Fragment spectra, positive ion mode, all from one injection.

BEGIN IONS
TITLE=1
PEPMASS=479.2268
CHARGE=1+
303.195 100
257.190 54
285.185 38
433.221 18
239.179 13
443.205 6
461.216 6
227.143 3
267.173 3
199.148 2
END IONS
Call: Ion formula C25H35O9+; adduct and structure open. Retention time: 412 s.
Peak assignments: 239.179 = C18H23+ | 257.190 = C18H25O+ | 285.185 = C19H25O2+ | 303.195 = C19H27O3+ | 433.221 = C24H33O7+ (CH2O2 lost) | 443.205 = C25H31O7+ (2 H2O lost) | 461.216 = C25H33O8+ (H2O lost)

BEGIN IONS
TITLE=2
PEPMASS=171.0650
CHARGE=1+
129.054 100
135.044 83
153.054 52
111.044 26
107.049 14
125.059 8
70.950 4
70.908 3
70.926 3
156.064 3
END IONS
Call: C8H11O4+; most likely C8H10O4 as [M+H]+. No structure assigned. Retention time: 241 s.
Peak assignments: 107.049 = C7H7O+ (CH2O2 + H2O lost) | 111.044 = C6H7O2+ (C2H4O2 lost) | 125.059 = C7H9O2+ (CH2O2 lost) | 129.054 = C6H9O3+ (C2H2O lost) | 135.044 = C8H7O2+ (2 H2O lost) | 153.054 = C8H9O3+ (H2O lost)

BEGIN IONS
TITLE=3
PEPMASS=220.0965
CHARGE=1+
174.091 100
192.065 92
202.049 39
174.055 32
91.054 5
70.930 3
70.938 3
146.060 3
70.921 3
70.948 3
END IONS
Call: Ion formula C12H14NO3+; adduct and structure open. Retention time: 300 s.
Peak assignments: 91.054 = C7H7+ | 174.055 = C10H8NO2+ (C2H6O lost) | 174.091 = C11H12NO+ (CH2O2 lost) | 192.065 = C10H10NO3+ (C2H4 lost)

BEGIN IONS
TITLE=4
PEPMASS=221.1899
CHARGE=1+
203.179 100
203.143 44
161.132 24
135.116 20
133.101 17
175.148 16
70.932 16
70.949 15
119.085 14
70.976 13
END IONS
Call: Ion formula C15H25O+; adduct and structure open. Retention time: 415 s.
Peak assignments: 119.085 = C9H11+ | 133.101 = C10H13+ (C5H12O lost) | 135.116 = C10H15+ (C5H10O lost) | 161.132 = C12H17+ (C3H8O lost) | 175.148 = C13H19+ (C2H6O lost) | 203.179 = C15H23+ (H2O lost)
Ranked candidates for C15H24O [M+H]+: b-Caryophyllene oxide, C=C1CCC2OC2(C)CCC2C1CC2(C)C: 0.06 | Nootkatol, C=C(C)C1CCC2=CC(O)CC(C)C2(C)C1: 0.05 | Cyperol, C=C(C)C1CCC2(C)CCC(O)C(C)=C2C1: 0.04 | other: 0.85

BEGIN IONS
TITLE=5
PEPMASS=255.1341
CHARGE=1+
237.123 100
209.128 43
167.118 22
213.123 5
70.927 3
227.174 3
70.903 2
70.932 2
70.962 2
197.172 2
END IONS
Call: C12H19N2O4+; most likely C12H18N2O4 as [M+H]+. No structure assigned. Class: Carboxylic acids and derivatives. Retention time: 241 s.
Peak assignments: 167.118 = C9H15N2O+ (C3H4O3 lost) | 209.128 = C11H17N2O2+ (CH2O2 lost) | 213.123 = C10H17N2O3+ (C2H2O lost) | 237.123 = C12H17N2O3+ (H2O lost)
Ranked candidates for C12H18N2O4 [M+H]+: 2-acetamido-6-(5-oxo-2H-pyrrol-1-yl)hexanoic acid, CC(=O)NC(CCCCN1CC=CC1=O)C(=O)O: 0.11 | other: 0.89

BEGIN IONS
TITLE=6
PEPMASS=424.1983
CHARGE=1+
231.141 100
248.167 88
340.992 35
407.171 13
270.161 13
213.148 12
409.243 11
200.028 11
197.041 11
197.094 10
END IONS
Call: Unassigned. Retention time: 434 s.

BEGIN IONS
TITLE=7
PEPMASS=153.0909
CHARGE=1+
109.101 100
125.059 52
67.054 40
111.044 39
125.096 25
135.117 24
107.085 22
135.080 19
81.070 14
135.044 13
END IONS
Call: Ion formula C9H13O2+; adduct and structure open. Retention time: 371 s.
Peak assignments: 67.054 = C5H7+ (C4H6O2 lost) | 81.070 = C6H9+ (C3H4O2 lost) | 107.085 = C8H11+ (CH2O2 lost) | 109.101 = C8H13+ (CO2 lost) | 111.044 = C6H7O2+ (C3H6 lost) | 125.059 = C7H9O2+ (C2H4 lost) | 125.096 = C8H13O+ (CO lost) | 135.080 = C9H11O+ (H2O lost)

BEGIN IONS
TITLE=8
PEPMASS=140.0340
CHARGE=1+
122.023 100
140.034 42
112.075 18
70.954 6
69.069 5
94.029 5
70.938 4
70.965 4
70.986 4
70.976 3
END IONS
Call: C6H6NO3+; most likely C6H5NO3 as [M+H]+. No structure assigned. Retention time: 113 s.
Peak assignments: 94.029 = C5H4NO+ (CH2O2 lost) | 122.023 = C6H4NO2+ (H2O lost) | 140.034 = C6H6NO3+ precursor
Ranked candidates for C6H5NO3 [M+H]+: 2-oxo-1H-pyridine-3-carboxylic acid, O=C(O)c1ccc[nH]c1=O: 0.08 | 2-nitrophenol, O=[N+]([O-])c1ccccc1O: 0.03 | other: 0.89

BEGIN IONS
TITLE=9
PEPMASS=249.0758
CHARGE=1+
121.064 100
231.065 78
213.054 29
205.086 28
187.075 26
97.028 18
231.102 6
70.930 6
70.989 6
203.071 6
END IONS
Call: C13H13O5+; most likely C13H12O5 as [M+H]+. No structure assigned. Retention time: 331 s.
Peak assignments: 97.028 = C5H5O2+ | 121.064 = C8H9O+ | 187.075 = C12H11O2+ (CH2O3 lost) | 203.071 = C12H11O3+ (CH2O2 lost) | 205.086 = C12H13O3+ (CO2 lost) | 213.054 = C13H9O3+ (2 H2O lost) | 231.065 = C13H11O4+ (H2O lost)

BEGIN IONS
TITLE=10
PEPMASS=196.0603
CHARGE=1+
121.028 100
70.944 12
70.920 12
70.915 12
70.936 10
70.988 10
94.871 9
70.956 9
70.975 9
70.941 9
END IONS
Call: Ion formula C9H10NO4+; adduct and structure open. Retention time: 197 s.
Peak assignments: 121.028 = C7H5O2+ (C2H5NO2 lost)

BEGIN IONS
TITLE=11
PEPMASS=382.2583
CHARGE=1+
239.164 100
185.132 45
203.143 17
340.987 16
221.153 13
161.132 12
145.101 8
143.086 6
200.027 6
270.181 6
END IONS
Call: Ion formula C21H36NO5+; adduct and structure open. Retention time: 437 s.
Peak assignments: 143.086 = C11H11+ | 145.101 = C11H13+ | 161.132 = C12H17+ | 185.132 = C14H17+ | 203.143 = C14H19O+ | 221.153 = C14H21O2+ | 239.164 = C14H23O3+

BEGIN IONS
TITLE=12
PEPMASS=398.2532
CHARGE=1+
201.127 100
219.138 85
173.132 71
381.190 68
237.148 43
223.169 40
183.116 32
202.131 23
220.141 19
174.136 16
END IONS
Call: Ion formula C21H36NO6+; adduct and structure open. Class: Fatty Acyls. Retention time: 429 s.
Peak assignments: 173.132 = C13H17+ | 183.116 = C14H15+ | 201.127 = C14H17O+ | 219.138 = C14H19O2+ | 223.169 = C14H23O2+ | 237.148 = C14H21O3+

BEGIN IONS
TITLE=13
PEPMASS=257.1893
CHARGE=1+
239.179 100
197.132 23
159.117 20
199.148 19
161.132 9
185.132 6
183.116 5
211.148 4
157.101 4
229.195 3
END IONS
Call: Ion formula C18H25O+; adduct and structure open. Retention time: 413 s.
Peak assignments: 159.117 = C12H15+ (C6H10O lost) | 161.132 = C12H17+ (C6H8O lost) | 183.116 = C14H15+ (C4H10O lost) | 185.132 = C14H17+ (C4H8O lost) | 197.132 = C15H17+ (C3H8O lost) | 199.148 = C15H19+ (C3H6O lost) | 239.179 = C18H23+ (H2O lost)

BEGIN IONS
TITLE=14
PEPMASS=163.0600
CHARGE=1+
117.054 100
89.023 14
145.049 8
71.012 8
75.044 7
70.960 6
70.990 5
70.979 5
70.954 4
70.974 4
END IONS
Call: Ion formula C6H11O5+; adduct and structure open. Retention time: 174 s.
Peak assignments: 71.012 = C3H3O2+ (C3H8O3 lost) | 75.044 = C3H7O2+ (C3H4O3 lost) | 89.023 = C3H5O3+ (C3H6O2 lost) | 117.054 = C5H9O3+ (CH2O2 lost) | 145.049 = C6H9O4+ (H2O lost)

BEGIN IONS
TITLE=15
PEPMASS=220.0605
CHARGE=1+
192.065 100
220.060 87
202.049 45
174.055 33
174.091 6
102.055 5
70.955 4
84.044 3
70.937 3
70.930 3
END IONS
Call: C11H10NO4+; most likely C11H9NO4 as [M+H]+. No structure assigned. Retention time: 302 s.
Peak assignments: 174.055 = C10H8NO2+ (CH2O2 lost) | 192.065 = C10H10NO3+ (CO lost) | 202.049 = C11H8NO3+ (H2O lost) | 220.060 = C11H10NO4+ precursor
Ranked candidates for C11H9NO4 [M+H]+: 4-hydroxy-8-methoxyquinoline-2-carboxylic acid, COc1cccc2c(O)cc(C(=O)O)nc12: 0.35 | 6-Methoxykynurenic acid, COc1ccc2[nH]c(C(=O)O)cc(=O)c2c1: 0.06 | 7-Methoxy-4-oxo-1,4-dihydroquinoline-2-carboxylic acid, COc1ccc2c(=O)cc(C(=O)O)[nH]c2c1: 0.05 | COc1cc(C(=O)O)nc2c(O)cccc12: 0.03 | other: 0.51

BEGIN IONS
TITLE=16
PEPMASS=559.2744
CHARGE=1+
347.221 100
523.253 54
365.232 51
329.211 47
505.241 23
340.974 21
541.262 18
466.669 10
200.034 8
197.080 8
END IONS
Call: Ion formula C27H43O12+; adduct and structure open. Class: Steroids and steroid derivatives. Retention time: 343 s.
Peak assignments: 197.080 = C10H13O4+ | 329.211 = C21H29O3+ | 347.221 = C21H31O4+ | 365.232 = C21H33O5+ | 505.241 = C27H37O9+ (3 H2O lost) | 523.253 = C27H39O10+ (2 H2O lost) | 541.262 = C27H41O11+ (H2O lost)

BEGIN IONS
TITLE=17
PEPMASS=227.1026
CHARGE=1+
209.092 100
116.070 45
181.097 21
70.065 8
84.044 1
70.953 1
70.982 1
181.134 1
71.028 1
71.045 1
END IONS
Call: C10H15N2O4+; most likely C10H14N2O4 as [M+H]+. No structure assigned. Class: Carboxylic acids and derivatives. Retention time: 146 s.
Peak assignments: 70.065 = C4H8N+ | 116.070 = C5H10NO2+ | 181.097 = C9H13N2O2+ (CH2O2 lost) | 209.092 = C10H13N2O3+ (H2O lost)

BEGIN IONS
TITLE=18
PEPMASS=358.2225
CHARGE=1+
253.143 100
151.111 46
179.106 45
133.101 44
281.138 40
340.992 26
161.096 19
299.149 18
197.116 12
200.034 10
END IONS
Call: Ion formula C18H32NO6+; adduct and structure open. Retention time: 362 s.
Peak assignments: 133.101 = C10H13+ | 151.111 = C10H15O+ | 161.096 = C11H13O+ | 179.106 = C11H15O2+ | 253.143 = C14H21O4+ | 281.138 = C15H21O5+ (C3H11NO lost) | 299.149 = C15H23O6+ (C3H9N lost)

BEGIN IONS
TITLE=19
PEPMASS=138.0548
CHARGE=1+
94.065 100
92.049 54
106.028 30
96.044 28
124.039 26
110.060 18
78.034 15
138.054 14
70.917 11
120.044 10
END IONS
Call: Ion formula C7H8NO2+; adduct and structure open. Retention time: 59 s.
Peak assignments: 78.034 = C5H4N+ (C2H4O2 lost) | 92.049 = C6H6N+ (CH2O2 lost) | 94.065 = C6H8N+ (CO2 lost) | 96.044 = C5H6NO+ (C2H2O lost) | 106.028 = C6H4NO+ (CH4O lost) | 110.060 = C6H8NO+ (CO lost) | 120.044 = C7H6NO+ (H2O lost) | 124.039 = C6H6NO2+ (CH2 lost) | 138.054 = C7H8NO2+ precursor

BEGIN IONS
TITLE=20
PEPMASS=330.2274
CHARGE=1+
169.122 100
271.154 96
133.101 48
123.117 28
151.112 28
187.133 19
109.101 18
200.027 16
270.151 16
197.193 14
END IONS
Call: Ion formula C17H32NO5+; adduct and structure open. Class: Fatty Acyls. Retention time: 427 s.
Peak assignments: 109.101 = C8H13+ | 123.117 = C9H15+ | 133.101 = C10H13+ | 151.112 = C10H15O+ | 169.122 = C10H17O2+ | 187.133 = C10H19O3+ | 271.154 = C14H23O5+ (C3H9N lost)

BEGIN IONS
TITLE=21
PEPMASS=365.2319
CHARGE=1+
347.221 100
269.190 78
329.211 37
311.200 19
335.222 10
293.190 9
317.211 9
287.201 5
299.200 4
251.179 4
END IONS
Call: Ion formula C21H33O5+; adduct and structure open. Class: Steroids and steroid derivatives. Retention time: 419 s.
Peak assignments: 269.190 = C19H25O+ (C2H8O4 lost) | 293.190 = C21H25O+ (H8O4 lost) | 311.200 = C21H27O2+ (3 H2O lost) | 317.211 = C20H29O3+ (CH4O2 lost) | 329.211 = C21H29O3+ (2 H2O lost) | 335.222 = C20H31O4+ (CH2O lost) | 347.221 = C21H31O4+ (H2O lost)

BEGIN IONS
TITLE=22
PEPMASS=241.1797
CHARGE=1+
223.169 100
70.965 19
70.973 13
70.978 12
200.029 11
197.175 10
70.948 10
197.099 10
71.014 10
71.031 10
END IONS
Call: Ion formula C14H25O3+; adduct and structure open. Retention time: 429 s.
Peak assignments: 71.014 = C3H3O2+ | 223.169 = C14H23O2+ (H2O lost)

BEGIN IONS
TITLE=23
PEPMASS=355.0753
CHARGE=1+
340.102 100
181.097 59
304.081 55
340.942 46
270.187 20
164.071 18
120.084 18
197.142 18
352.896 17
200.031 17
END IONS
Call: No confident match or formula. Retention time: 261 s.

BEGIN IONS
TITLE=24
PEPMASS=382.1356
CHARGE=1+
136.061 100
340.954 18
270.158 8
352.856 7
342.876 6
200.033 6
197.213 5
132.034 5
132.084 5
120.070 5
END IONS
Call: No confident match or formula. Retention time: 135 s.

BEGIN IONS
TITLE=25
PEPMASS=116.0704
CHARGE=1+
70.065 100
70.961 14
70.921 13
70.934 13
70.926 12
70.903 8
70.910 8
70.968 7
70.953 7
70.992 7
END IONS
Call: C5H10NO2+; most likely C5H9NO2 as [M+H]+. No structure assigned. Class: Carboxylic acids and derivatives. Retention time: 354 s.
Peak assignments: 70.065 = C4H8N+ (CH2O2 lost)
Ranked candidates for C5H9NO2 [M+H]+: Proline, O=C(O)C1CCCN1: 0.21 | other: 0.79

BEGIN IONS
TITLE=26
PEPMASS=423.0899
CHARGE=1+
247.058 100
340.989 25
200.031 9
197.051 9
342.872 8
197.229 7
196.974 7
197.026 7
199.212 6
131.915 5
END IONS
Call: No annotation. Retention time: 85 s.

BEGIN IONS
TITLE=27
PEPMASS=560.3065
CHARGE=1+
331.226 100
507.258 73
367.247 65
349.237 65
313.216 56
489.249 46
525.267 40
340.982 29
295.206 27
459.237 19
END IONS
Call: C27H46NO11+; most likely C27H42O11 as [M+NH4]+. No structure assigned. Class: Steroids and steroid derivatives. Retention time: 408 s.
Peak assignments: 295.206 = C21H27O+ | 331.226 = C21H31O3+ | 349.237 = C21H33O4+ | 367.247 = C21H35O5+ | 459.237 = C26H35O7+ | 489.249 = C27H37O8+ (H9NO3 lost) | 507.258 = C27H39O9+ (2 H2O + NH3 lost) | 525.267 = C27H41O10+ (H2O + NH3 lost)
Ranked candidates for C27H42O11 [M+NH4]+: Cortolone-3-glucuronide, CC12CC(OC3OC(C(=O)O)C(O)C(O)C3O)CCC1CCC1C2C(=O)CC2(C)C1CCC2(O)C(O)CO: 0.27 | CC12CCC(O)CC1CCC1C2C(O)CC2(C)C1CCC2(O)C(=O)COC1OC(C(=O)O)C(O)C(O)C1O: 0.12 | CC12CCC(OC3OC(C(=O)O)C(O)C(O)C3O)CC1CCC1C2C(=O)CC2(C)C1CCC2(O)C(O)CO: 0.10 | CC12CC(=O)C(OC3OC(C(=O)O)C(O)C(O)C3O)CC1CCC1C2C(O)CC2(C)C1CCC2(O)CCO: 0.03 | other: 0.48

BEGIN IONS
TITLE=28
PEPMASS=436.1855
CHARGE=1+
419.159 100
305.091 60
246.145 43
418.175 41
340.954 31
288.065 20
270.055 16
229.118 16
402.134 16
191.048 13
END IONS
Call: C16H30N5O7S+; most likely C16H29N5O7S as [M+H]+. No structure assigned. Class: Polypeptides. Retention time: 119 s.
Peak assignments: 229.118 = C10H17N2O4+ | 246.145 = C10H20N3O4+ | 270.055 = C12H14O5S+• | 288.065 = C10H14N3O5S+ | 305.091 = C10H17N4O5S+ | 418.175 = C16H28N5O6S+ (H2O lost) | 419.159 = C16H27N4O7S+ (NH3 lost)
Ranked candidates for C16H29N5O7S [M+H]+: CC(C)CC(NC(=O)C(CC(N)=O)NC(=O)C(CO)NC(=O)C(N)CS)C(=O)O (in silico): 0.06 | CCC(C)C(NC(=O)C(CC(N)=O)NC(=O)C(CO)NC(=O)C(N)CS)C(=O)O (in silico): 0.04 | other: 0.90

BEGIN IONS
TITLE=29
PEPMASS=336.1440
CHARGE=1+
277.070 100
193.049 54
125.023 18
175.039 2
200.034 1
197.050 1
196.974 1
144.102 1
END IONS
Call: Precursor ion composition C17H22NO6+; no structure assigned. Retention time: 358 s.
Peak assignments: 125.023 = C6H5O3+ | 193.049 = C10H9O4+ | 277.070 = C14H13O6+ (C3H9N lost)

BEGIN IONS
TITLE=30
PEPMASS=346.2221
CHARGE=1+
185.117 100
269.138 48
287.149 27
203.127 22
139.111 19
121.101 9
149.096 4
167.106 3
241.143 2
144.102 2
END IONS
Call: Ion formula C17H32NO6+; adduct and structure open. Retention time: 357 s.
Peak assignments: 121.101 = C9H13+ | 139.111 = C9H15O+ | 149.096 = C10H13O+ | 185.117 = C10H17O3+ | 203.127 = C10H19O4+ | 269.138 = C14H21O5+ (C3H11NO lost) | 287.149 = C14H23O6+ (C3H9N lost)

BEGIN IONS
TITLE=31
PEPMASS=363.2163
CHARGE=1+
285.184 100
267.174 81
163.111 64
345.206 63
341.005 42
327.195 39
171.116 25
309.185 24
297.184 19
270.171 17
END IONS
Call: C21H31O5+; most likely C21H30O5 as [M+H]+. No structure assigned. Class: Steroids and steroid derivatives. Retention time: 416 s.
Peak assignments: 163.111 = C11H15O+ | 171.116 = C13H15+ | 267.174 = C19H23O+ (C2H8O4 lost) | 285.184 = C19H25O2+ (C2H6O3 lost) | 297.184 = C20H25O2+ (CH6O3 lost) | 309.185 = C21H25O2+ (3 H2O lost) | 327.195 = C21H27O3+ (2 H2O lost) | 345.206 = C21H29O4+ (H2O lost)
Ranked candidates for C21H30O5 [M+H]+: CC12CCC(=O)C=C1CCC1C2C(=O)CC2(C)C1CCC2(O)C(O)CO: 0.18 | CC12CCC(=O)C=C1CCC1C2C(O)CC23COC(O)(CO)C2CCC13: 0.08 | CC12CCC(=O)C=C1CCC1C2C(O)CC2(C)C1CCC21OC1(O)CO: 0.06 | CC12CCC(=O)C=C1CCC1C2C(=O)CC2(C)C(C(O)CO)CCC12O: 0.05 | other: 0.63

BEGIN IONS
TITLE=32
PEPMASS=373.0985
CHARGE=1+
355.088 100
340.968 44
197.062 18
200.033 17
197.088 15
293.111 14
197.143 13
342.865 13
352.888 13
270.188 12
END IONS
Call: Unassigned. Retention time: 181 s.

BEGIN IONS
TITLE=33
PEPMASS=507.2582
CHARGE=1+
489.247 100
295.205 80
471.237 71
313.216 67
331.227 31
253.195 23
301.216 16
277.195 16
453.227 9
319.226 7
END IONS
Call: Tentative composition C27H39O9+. Retention time: 431 s.
Peak assignments: 253.195 = C19H25+ | 277.195 = C21H25+ | 295.205 = C21H27O+ | 301.216 = C20H29O2+ | 313.216 = C21H29O2+ | 319.226 = C20H31O3+ | 331.227 = C21H31O3+ | 453.227 = C27H33O6+ (3 H2O lost) | 471.237 = C27H35O7+ (2 H2O lost) | 489.247 = C27H37O8+ (H2O lost)

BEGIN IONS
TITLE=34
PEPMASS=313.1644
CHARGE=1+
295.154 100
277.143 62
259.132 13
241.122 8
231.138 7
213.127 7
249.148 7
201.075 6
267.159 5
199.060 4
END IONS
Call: C16H25O6+; most likely C16H24O6 as [M+H]+. No structure assigned. Retention time: 406 s.
Peak assignments: 199.060 = C9H11O5+ | 201.075 = C9H13O5+ | 213.127 = C15H17O+ | 231.138 = C15H19O2+ (CH6O4 lost) | 241.122 = C16H17O2+ (H8O4 lost) | 249.148 = C15H21O3+ (CH2O2 + H2O lost) | 259.132 = C16H19O3+ (3 H2O lost) | 267.159 = C15H23O4+ (CH2O2 lost) | 277.143 = C16H21O4+ (2 H2O lost) | 295.154 = C16H23O5+ (H2O lost)

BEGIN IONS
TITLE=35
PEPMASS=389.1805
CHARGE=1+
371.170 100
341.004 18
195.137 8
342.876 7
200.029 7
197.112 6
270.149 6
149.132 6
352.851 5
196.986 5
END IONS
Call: Ion formula C18H29O9+; adduct and structure open. May be an in-source fragment. Retention time: 387 s.
Peak assignments: 149.132 = C11H17+ | 195.137 = C12H19O2+ | 371.170 = C18H27O8+ (H2O lost)

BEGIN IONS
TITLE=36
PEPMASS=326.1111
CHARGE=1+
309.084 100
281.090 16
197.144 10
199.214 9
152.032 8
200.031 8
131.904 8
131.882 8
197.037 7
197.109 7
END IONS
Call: C15H17N3NaO4+; most likely C15H17N3O4 as [M+Na]+. No structure assigned. Class: Carboxylic acids and derivatives. Another ion of the same compound would help confirm this. Retention time: 311 s.
Peak assignments: 152.032 = C5H7NNaO3+ | 281.090 = C14H14N2NaO3+ (CH3NO lost) | 309.084 = C15H14N2NaO4+ (NH3 lost)

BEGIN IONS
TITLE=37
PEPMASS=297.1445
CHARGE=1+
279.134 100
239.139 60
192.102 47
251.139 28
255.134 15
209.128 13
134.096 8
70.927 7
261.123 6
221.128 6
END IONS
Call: C14H21N2O5+; most likely C14H20N2O5 as [M+H]+. No structure assigned. Retention time: 335 s.
Peak assignments: 134.096 = C9H12N+ | 192.102 = C11H14NO2+ | 209.128 = C11H17N2O2+ (C3H4O3 lost) | 221.128 = C12H17N2O2+ (C2H4O3 lost) | 239.139 = C12H19N2O3+ (C2H2O2 lost) | 251.139 = C13H19N2O3+ (CH2O2 lost) | 255.134 = C12H19N2O4+ (C2H2O lost) | 261.123 = C14H17N2O3+ (2 H2O lost) | 279.134 = C14H19N2O4+ (H2O lost)

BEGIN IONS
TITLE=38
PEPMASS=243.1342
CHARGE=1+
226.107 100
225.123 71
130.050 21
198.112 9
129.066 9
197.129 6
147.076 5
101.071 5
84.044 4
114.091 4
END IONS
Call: C11H19N2O4+; most likely C11H18N2O4 as [M+H]+. No structure assigned. Class: Carboxylic acids and derivatives. Retention time: 282 s.
Peak assignments: 101.071 = C4H9N2O+ | 129.066 = C5H9N2O2+ | 130.050 = C5H8NO3+ | 147.076 = C5H11N2O3+ (C6H8O lost) | 198.112 = C10H16NO3+ (CH3NO lost) | 225.123 = C11H17N2O3+ (H2O lost) | 226.107 = C11H16NO4+ (NH3 lost)

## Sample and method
Source: Homo sapiens
Acquired on: LTQ Orbitrap
Run details: material: urine; treatment: bilberry (Vaccinium myrtillus) supplement; method: positive ionization, DDA, LTQ Orbitrap; time: 120 min
Title: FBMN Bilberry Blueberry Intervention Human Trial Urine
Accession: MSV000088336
